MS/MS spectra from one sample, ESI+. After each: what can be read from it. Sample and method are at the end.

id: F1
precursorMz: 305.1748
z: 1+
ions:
  305.175: 100  # C18H25O4+ (precursor)
  287.200: 26
  287.164: 64  # C18H23O3+ (H2O lost)
  269.190: 15
  269.154: 24  # C18H21O2+ (2 H2O lost)
  259.170: 34  # C17H23O2+ (CH2O2 lost)
  245.153: 22  # C16H21O2+ (C2H4O2 lost)
  241.159: 20  # C17H21O+ (CH2O2 + H2O lost)
  231.138: 12  # C15H19O2+ (C3H6O2 lost)
  227.143: 19  # C16H19O+ (C2H6O3 lost)
  217.159: 12  # C15H21O+ (C3H4O3 lost)
  205.123: 12  # C13H17O2+
  203.107: 17  # C13H15O2+
  201.128: 13  # C14H17O+
  199.148: 15  # C15H19+
  189.092: 12  # C12H13O2+
  187.112: 18  # C13H15O+
  185.133: 20  # C14H17+
  175.112: 12  # C12H15O+
  173.133: 17  # C13H17+
  171.117: 18  # C13H15+
  163.112: 14  # C11H15O+
  161.096: 15  # C11H13O+
  159.117: 29  # C12H15+
  157.101: 21  # C12H13+
  147.117: 14  # C11H15+
  145.101: 20  # C11H13+
  135.081: 12  # C9H11O+
  133.101: 17  # C10H13+
  121.101: 17  # C9H13+
  119.086: 14  # C9H11+
  109.101: 14  # C8H13+
  109.065: 14  # C7H9O+
  107.085: 19  # C8H11+
  105.070: 12  # C8H9+
  95.086: 14  # C7H11+
-> Composition C18H25O4+; not identified further. It comes off at 8.2 min.

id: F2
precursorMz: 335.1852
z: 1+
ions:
  335.184: 100  # C19H27O5+ (precursor)
  317.211: 30
  317.175: 68  # C19H25O4+ (H2O lost)
  299.201: 38
  299.164: 23  # C19H23O3+ (2 H2O lost)
  289.180: 25  # C18H25O3+ (CH2O2 lost)
  275.198: 19
  275.165: 17  # C17H23O3+ (C2H4O2 lost)
  271.170: 24  # C18H23O2+ (CH2O2 + H2O lost)
  257.191: 36  # C18H25O+ (CH2O4 lost)
  257.154: 21  # C17H21O2+ (C2H6O3 lost)
  243.138: 17  # C16H19O2+ (C3H8O3 lost)
  217.159: 18  # C15H21O+
  215.180: 76  # C16H23+
  197.133: 23  # C15H17+
  187.112: 18  # C13H15O+
  175.112: 20  # C12H15O+
  173.133: 20  # C13H17+
  171.117: 27  # C13H15+
  163.112: 21  # C11H15O+
  161.096: 22  # C11H13O+
  159.117: 27  # C12H15+
  157.101: 21  # C12H13+
  147.117: 19  # C11H15+
  145.101: 25  # C11H13+
  133.102: 28  # C10H13+
  123.080: 21  # C8H11O+
  121.101: 23  # C9H13+
  121.065: 19  # C8H9O+
  119.086: 39  # C9H11+
  109.101: 47  # C8H13+
  109.065: 19  # C7H9O+
  107.086: 30  # C8H11+
  95.086: 27  # C7H11+
  93.070: 20  # C7H9+
  83.050: 22  # C5H7O+
-> Composition C19H27O5+; not identified further. It comes off at 8.2 min.

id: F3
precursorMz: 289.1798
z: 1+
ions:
  289.180: 100  # C18H25O3+ (precursor)
  271.169: 49  # C18H23O2+ (H2O lost)
  271.133: 15
  253.159: 9  # C18H21O+ (2 H2O lost)
  243.175: 54  # C17H23O+ (CH2O2 lost)
  243.138: 9  # C16H19O2+ (C2H6O lost)
  231.138: 10  # C15H19O2+ (C3H6O lost)
  229.159: 17  # C16H21O+ (C2H4O2 lost)
  229.123: 13  # C15H17O2+ (C3H8O lost)
  225.164: 20  # C17H21+ (CH2O2 + H2O lost)
  215.107: 9  # C14H15O2+ (C4H10O lost)
  213.128: 11  # C15H17O+ (C3H8O2 lost)
  211.149: 9  # C16H19+ (C2H6O3 lost)
  201.127: 9  # C14H17O+ (C4H8O2 lost)
  199.149: 11  # C15H19+ (C3H6O3 lost)
  189.128: 9  # C13H17O+
  189.092: 9  # C12H13O2+
  187.112: 20  # C13H15O+
  185.133: 13  # C14H17+
  183.117: 10  # C14H15+
  173.133: 9  # C13H17+
  173.096: 12  # C12H13O+
  171.117: 23  # C13H15+
  169.101: 10  # C13H13+
  161.133: 8  # C12H17+
  159.117: 29  # C12H15+
  157.102: 11  # C12H13+
  149.097: 9  # C10H13O+
  145.101: 16  # C11H13+
  135.081: 9  # C9H11O+
  133.101: 14  # C10H13+
  121.101: 10  # C9H13+
  119.086: 17  # C9H11+
  109.101: 9  # C8H13+
  107.086: 11  # C8H11+
  95.086: 9  # C7H11+
-> Composition C18H25O3+; not identified further. It comes off at 8.1 min.

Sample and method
Source given for the study: environmental samples
Acquired on: Q Exactive
This injection: setting: oxycline; method: C18 reverse phase, Q Exactive, positive ESI; material: dissolved organic matter from seawater (PPL extract); extract: solid phase extraction (PPL), methanol
Dataset: Lab ETNP 2017 and 2018
Repository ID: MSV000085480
